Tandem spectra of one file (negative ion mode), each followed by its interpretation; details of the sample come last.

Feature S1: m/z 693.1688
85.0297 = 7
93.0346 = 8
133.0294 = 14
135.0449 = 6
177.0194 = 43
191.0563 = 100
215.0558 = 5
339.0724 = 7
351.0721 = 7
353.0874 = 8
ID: Ion C31H33O18-, likely [M-H]- of C31H34O18; structure open. Energy setting: 27.5.
Fragment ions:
- 353.0874 C16H17O9-
- 351.0721 C16H15O9-
- 339.0724 C15H15O9-
- 215.0558 C9H11O6-
- 191.0563 C7H11O6-
- 177.0194 C9H5O4-
- 135.0449 C8H7O2-
- 133.0294 C8H5O2-
- 93.0346 C6H5O-
- 85.0297 C4H5O2-

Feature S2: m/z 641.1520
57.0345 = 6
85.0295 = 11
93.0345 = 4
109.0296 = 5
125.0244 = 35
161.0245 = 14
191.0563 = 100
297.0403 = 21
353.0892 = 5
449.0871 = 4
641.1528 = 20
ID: Ion C31H29O15-, likely [M-H]- of C31H30O15; structure open. Energy setting: 27.5.
Fragment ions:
- 641.1528 C31H29O15- precursor
- 449.0871 C24H17O9- loss of C7H12O6
- 353.0892 C16H17O9-
- 297.0403 C16H9O6-
- 191.0563 C7H11O6-
- 161.0245 C9H5O3-
- 125.0244 C6H5O3-
- 109.0296 C6H5O2-
- 93.0345 C6H5O-
- 85.0295 C4H5O2-
- 57.0345 C3H5O-

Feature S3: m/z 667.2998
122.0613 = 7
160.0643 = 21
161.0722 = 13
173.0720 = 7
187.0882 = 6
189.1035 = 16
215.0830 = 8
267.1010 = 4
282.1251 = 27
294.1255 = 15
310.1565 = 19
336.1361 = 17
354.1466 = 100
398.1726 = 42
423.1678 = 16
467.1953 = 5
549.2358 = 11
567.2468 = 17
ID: No confident match or formula. Energy setting: 27.5.

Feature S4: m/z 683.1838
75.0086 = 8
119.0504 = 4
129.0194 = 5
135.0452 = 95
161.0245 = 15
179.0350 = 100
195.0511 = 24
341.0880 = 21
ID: Ion formula C30H35O18-; adduct and structure open. Likely class: Cinnamic acids and derivatives. Energy setting: 27.5.
Fragment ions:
- 341.0880 C15H17O9-
- 195.0511 C6H11O7-
- 179.0350 C9H7O4-
- 161.0245 C9H5O3-
- 135.0452 C8H7O2-
- 129.0194 C5H5O4-
- 119.0504 C8H7O-
- 75.0086 C2H3O3-

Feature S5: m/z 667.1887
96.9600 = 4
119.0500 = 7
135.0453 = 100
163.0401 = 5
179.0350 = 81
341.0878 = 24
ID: Ion formula C30H35O17-; adduct and structure open. Energy setting: 27.5.
Fragment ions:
- 341.0878 C15H17O9-
- 179.0350 C9H7O4-
- 163.0401 C9H7O3-
- 135.0453 C8H7O2-
- 119.0500 C8H7O-

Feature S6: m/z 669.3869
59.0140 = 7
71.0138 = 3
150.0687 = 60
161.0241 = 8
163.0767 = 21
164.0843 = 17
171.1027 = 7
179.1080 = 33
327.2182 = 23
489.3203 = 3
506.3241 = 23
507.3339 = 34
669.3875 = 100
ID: Ion C35H57O12-, likely [M-H]- of C35H58O12; structure open. Energy setting: 27.5.
Fragment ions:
- 669.3875 C35H57O12- precursor
- 507.3339 C29H47O7- loss of C6H10O5
- 506.3241 C29H46O7-•
- 327.2182 C18H31O5-
- 179.1080 C11H15O2-
- 171.1027 C9H15O3-
- 164.0843 C10H12O2-•
- 163.0767 C10H11O2-
- 161.0241 C9H5O3-
- 150.0687 C9H10O2-•
- 71.0138 C3H3O2-
- 59.0140 C2H3O2-

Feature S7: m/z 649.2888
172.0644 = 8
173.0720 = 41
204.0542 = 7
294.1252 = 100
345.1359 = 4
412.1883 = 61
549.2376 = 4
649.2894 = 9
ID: Not annotated. Energy setting: 27.5.

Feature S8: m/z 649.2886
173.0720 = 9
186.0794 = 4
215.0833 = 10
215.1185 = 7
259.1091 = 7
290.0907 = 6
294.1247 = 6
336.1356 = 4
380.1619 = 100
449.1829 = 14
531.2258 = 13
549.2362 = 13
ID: Unknown. Energy setting: 27.5.

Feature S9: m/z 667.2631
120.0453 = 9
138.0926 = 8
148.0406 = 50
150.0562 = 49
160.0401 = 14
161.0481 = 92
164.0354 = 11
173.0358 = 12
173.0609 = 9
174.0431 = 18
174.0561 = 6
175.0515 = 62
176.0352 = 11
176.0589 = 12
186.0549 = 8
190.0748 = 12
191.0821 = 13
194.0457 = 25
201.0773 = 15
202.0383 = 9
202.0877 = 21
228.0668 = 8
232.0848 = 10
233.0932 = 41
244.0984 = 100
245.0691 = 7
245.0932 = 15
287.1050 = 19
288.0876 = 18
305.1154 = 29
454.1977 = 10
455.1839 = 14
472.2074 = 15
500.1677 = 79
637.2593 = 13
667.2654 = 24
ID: No annotation. Energy setting: 27.5.

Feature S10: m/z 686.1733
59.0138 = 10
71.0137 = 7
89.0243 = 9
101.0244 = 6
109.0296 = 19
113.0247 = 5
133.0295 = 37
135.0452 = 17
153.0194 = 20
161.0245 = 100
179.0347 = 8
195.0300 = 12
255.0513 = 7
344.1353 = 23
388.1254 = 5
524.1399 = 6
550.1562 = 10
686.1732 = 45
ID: Ion C32H32NO16-; neutral C32H33NO16, RDBE 17; structure open. Energy setting: 27.5.
Fragment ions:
- 686.1732 C32H32NO16- precursor
- 550.1562 C25H28NO13- loss of C7H4O3
- 524.1399 C23H26NO13- loss of C9H6O3
- 388.1254 C16H22NO10-
- 344.1353 C15H22NO8-
- 255.0513 C11H11O7-
- 195.0300 C9H7O5-
- 179.0347 C9H7O4-
- 161.0245 C9H5O3-
- 153.0194 C7H5O4-
- 135.0452 C8H7O2-
- 133.0295 C8H5O2-
- 113.0247 C5H5O3-
- 109.0296 C6H5O2-
- 101.0244 C4H5O3-
- 89.0243 C3H5O3-
- 71.0137 C3H3O2-
- 59.0138 C2H3O2-

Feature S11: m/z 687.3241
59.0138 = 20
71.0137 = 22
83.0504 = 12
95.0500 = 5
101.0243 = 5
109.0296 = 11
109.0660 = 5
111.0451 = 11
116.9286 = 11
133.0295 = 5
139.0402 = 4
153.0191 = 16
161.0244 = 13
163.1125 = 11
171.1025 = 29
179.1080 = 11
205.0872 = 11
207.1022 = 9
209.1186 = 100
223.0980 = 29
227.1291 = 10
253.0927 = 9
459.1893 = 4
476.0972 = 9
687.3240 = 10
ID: Ion C33H51O15-, likely [M-H]- of C33H52O15; structure open. Energy setting: 27.5.
Fragment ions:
- 687.3240 C33H51O15- precursor
- 253.0927 C9H17O8-
- 227.1291 C12H19O4-
- 223.0980 C12H15O4-
- 209.1186 C12H17O3-
- 207.1022 C12H15O3-
- 205.0872 C12H13O3-
- 179.1080 C11H15O2-
- 171.1025 C9H15O3-
- 163.1125 C11H15O-
- 161.0244 C9H5O3-
- 153.0191 C7H5O4-
- 139.0402 C7H7O3-
- 133.0295 C8H5O2-
- 111.0451 C6H7O2-
- 109.0660 C7H9O-
- 109.0296 C6H5O2-
- 101.0243 C4H5O3-
- 95.0500 C6H7O-
- 83.0504 C5H7O-
- 71.0137 C3H3O2-
- 59.0138 C2H3O2-

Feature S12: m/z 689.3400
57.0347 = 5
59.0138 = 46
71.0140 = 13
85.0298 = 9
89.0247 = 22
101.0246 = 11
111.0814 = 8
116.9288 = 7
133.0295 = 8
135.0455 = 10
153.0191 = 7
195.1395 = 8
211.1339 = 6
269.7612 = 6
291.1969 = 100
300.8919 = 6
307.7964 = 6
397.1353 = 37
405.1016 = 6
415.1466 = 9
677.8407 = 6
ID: Ion formula C33H53O15-; adduct and structure open. Likely class: Fatty Acyls. Energy setting: 27.5.
Fragment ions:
- 415.1466 C15H27O13-
- 397.1353 C15H25O12-
- 291.1969 C18H27O3-
- 211.1339 C12H19O3-
- 195.1395 C12H19O2-
- 153.0191 C7H5O4-
- 135.0455 C8H7O2-
- 133.0295 C8H5O2-
- 111.0814 C7H11O-
- 101.0246 C4H5O3-
- 89.0247 C3H5O3-
- 85.0298 C4H5O2-
- 71.0140 C3H3O2-
- 59.0138 C2H3O2-
- 57.0347 C3H5O-

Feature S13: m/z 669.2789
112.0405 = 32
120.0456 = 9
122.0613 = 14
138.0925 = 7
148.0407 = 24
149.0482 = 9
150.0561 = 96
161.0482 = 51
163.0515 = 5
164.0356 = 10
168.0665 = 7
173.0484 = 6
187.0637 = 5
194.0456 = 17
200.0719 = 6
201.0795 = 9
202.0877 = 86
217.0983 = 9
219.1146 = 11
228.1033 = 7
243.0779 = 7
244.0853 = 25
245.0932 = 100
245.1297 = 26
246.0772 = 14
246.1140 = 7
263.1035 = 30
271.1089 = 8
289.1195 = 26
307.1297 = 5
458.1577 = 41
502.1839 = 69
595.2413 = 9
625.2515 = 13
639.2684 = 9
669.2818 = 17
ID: C36H40F3N2O7- fits the precursor and fragments; [M-H]- of C36H41F3N2O7. Structure not assigned. Energy setting: 27.5.
Fragment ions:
- 669.2818 C36H40F3N2O7- precursor
- 639.2684 C35H38F3N2O6- loss of CH2O
- 625.2515 C34H36F3N2O6- loss of C2H4O
- 289.1195 C15H17N2O4-
- 271.1089 C15H15N2O3-
- 263.1035 C13H15N2O4-
- 246.0772 C13H12NO4-
- 245.1297 C14H17N2O2-
- 245.0932 C13H13N2O3-
- 244.0853 C13H12N2O3-•
- 217.0983 C12H13N2O2-
- 200.0719 C12H10NO2-
- 194.0456 C9H8NO4-
- 168.0665 C8H10NO3-
- 161.0482 C9H7NO2-•
- 150.0561 C8H8NO2-
- 138.0925 C8H12NO-
- 122.0613 C7H8NO-
- 120.0456 C7H6NO-
- 112.0405 C5H6NO2-

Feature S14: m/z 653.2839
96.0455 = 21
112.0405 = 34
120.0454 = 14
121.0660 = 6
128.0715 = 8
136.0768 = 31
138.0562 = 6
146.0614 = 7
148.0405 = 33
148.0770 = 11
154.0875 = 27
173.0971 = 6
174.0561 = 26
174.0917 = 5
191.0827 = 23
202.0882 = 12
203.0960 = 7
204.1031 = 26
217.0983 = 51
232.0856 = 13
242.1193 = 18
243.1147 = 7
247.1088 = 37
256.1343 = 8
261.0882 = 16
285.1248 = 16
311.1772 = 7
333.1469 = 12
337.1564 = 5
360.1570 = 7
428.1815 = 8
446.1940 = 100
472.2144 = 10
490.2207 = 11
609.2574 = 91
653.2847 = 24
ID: C36H40F3N2O6- fits the precursor and fragments; [M-H]- of C36H41F3N2O6. Structure not assigned. Energy setting: 27.5.
Fragment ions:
- 653.2847 C36H40F3N2O6- precursor
- 609.2574 C34H36F3N2O5- loss of C2H4O
- 360.1570 C24H20F2N-
- 285.1248 C16H17N2O3-
- 261.0882 C13H13N2O4-
- 256.1343 C16H18NO2-
- 247.1088 C13H15N2O3-
- 232.0856 C12H12N2O3-•
- 217.0983 C12H13N2O2-
- 204.1031 C12H14NO2-
- 191.0827 C10H11N2O2-
- 174.0917 C11H12NO-
- 174.0561 C10H8NO2-
- 173.0971 C12H13O-
- 154.0875 C8H12NO2-
- 148.0770 C9H10NO-
- 148.0405 C8H6NO2-
- 138.0562 C7H8NO2-
- 136.0768 C8H10NO-
- 128.0715 C6H10NO2-
- 121.0660 C8H9O-
- 120.0454 C7H6NO-
- 112.0405 C5H6NO2-
- 96.0455 C5H6NO-

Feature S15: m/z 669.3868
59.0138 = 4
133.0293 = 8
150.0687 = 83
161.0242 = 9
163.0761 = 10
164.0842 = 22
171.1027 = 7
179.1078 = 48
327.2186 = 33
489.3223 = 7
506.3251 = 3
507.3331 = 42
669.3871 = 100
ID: Ion C35H57O12-, likely [M-H]- of C35H58O12; structure open. Energy setting: 27.5.
Fragment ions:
- 669.3871 C35H57O12- precursor
- 507.3331 C29H47O7- loss of C6H10O5
- 489.3223 C29H45O6- loss of C6H12O6
- 327.2186 C18H31O5-
- 179.1078 C11H15O2-
- 171.1027 C9H15O3-
- 164.0842 C10H12O2-•
- 163.0761 C10H11O2-
- 161.0242 C9H5O3-
- 150.0687 C9H10O2-•
- 133.0293 C8H5O2-
- 59.0138 C2H3O2-

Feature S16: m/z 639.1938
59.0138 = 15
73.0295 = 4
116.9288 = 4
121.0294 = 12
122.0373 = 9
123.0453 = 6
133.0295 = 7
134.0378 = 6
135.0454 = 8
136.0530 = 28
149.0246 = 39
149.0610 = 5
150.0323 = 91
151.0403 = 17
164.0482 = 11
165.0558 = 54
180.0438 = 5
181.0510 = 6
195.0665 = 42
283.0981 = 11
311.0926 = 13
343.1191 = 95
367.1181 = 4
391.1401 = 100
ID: Ion C29H35O16-, likely [M-H]- of C29H36O16; structure open. Energy setting: 27.5.
Fragment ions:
- 391.1401 C20H23O8-
- 367.1181 C21H19O6-
- 343.1191 C19H19O6-
- 311.0926 C18H15O5-
- 283.0981 C17H15O4-
- 195.0665 C10H11O4-
- 181.0510 C9H9O4-
- 165.0558 C9H9O3-
- 164.0482 C9H8O3-•
- 151.0403 C8H7O3-
- 150.0323 C8H6O3-•
- 149.0610 C9H9O2-
- 149.0246 C8H5O3-
- 136.0530 C8H8O2-•
- 135.0454 C8H7O2-
- 133.0295 C8H5O2-
- 123.0453 C7H7O2-
- 121.0294 C7H5O2-
- 73.0295 C3H5O2-
- 59.0138 C2H3O2-

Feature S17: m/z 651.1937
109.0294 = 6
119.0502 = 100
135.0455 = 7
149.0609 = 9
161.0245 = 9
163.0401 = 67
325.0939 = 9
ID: Ion formula C30H35O16-; adduct and structure open. Energy setting: 27.5.
Fragment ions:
- 325.0939 C15H17O8-
- 163.0401 C9H7O3-
- 161.0245 C9H5O3-
- 149.0609 C9H9O2-
- 135.0455 C8H7O2-
- 119.0502 C8H7O-
- 109.0294 C6H5O2-
Possible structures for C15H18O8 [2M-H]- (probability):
- 0.30 O=C(O)C=Cc1ccccc1OC1OC(CO)C(O)C(O)C1O
- 0.12 O=C(O)C=Cc1ccc(OC2OC(CO)C(O)C(O)C2O)cc1
- 0.58 none of these

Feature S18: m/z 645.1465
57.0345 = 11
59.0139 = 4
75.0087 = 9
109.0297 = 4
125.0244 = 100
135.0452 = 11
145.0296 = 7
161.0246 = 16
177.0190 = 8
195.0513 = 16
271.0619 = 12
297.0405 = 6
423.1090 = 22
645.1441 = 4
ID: Best ion formula, uncertain: C30H29O16-. Energy setting: 27.5.
Fragment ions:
- 645.1441 C30H29O16- precursor
- 423.1090 C23H19O8-
- 297.0405 C16H9O6-
- 271.0619 C15H11O5-
- 195.0513 C6H11O7-
- 177.0190 C9H5O4-
- 161.0246 C9H5O3-
- 145.0296 C9H5O2-
- 135.0452 C8H7O2-
- 125.0244 C6H5O3-
- 109.0297 C6H5O2-
- 75.0087 C2H3O3-
- 59.0139 C2H3O2-
- 57.0345 C3H5O-

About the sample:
Study organism: Alsophila spinulosa
Mass spectrometer: Q Exactive
Dataset: Reference metabolome of Alsophila spinulosa, several tissues, redundant spectra removed
